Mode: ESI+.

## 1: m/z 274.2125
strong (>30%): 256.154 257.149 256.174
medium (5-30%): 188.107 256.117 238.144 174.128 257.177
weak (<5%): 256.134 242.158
Unassigned. tR 32.6 min.

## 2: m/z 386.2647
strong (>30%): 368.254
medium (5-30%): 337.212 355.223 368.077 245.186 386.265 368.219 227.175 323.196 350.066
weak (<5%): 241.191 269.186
C19H36N3O5+; most likely C19H35N3O5 as [M+H]+. No structure assigned. tR 32.3 min.
Peak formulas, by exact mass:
227.175 = C12H23N2O2+
245.186 = C12H25N2O3+
323.196 = C17H27N2O4+ (C2H9NO lost)
337.212 = C18H29N2O4+ (CH7NO lost)
355.223 = C18H31N2O5+ (CH5N lost)
368.254 = C19H34N3O4+ (H2O lost)
386.265 = C19H36N3O5+ (precursor)

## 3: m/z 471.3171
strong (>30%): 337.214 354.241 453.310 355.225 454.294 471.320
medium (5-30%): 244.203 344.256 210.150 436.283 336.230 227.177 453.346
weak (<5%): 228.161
C23H43N4O6+; most likely C23H42N4O6 as [M+H]+. No structure assigned. tR 32.2 min.
Peak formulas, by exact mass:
210.150 = C12H20NO2+
227.177 = C12H23N2O2+
228.161 = C12H22NO3+
337.214 = C18H29N2O4+
355.225 = C18H31N2O5+
436.283 = C23H38N3O5+ (H2O + NH3 lost)
453.310 = C23H41N4O5+ (H2O lost)
454.294 = C23H40N3O6+ (NH3 lost)
471.320 = C23H43N4O6+ (precursor)

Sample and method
Source given for the study: environmental samples
Mass spectrometer: LTQ Orbitrap Velos Pro
Sample: material: stream water; health: hydraulic fracturing unimpacted; time: day 0; setting: East Elk stream; microcosm type: abiotic; treatment: DBNPA biocide
Title: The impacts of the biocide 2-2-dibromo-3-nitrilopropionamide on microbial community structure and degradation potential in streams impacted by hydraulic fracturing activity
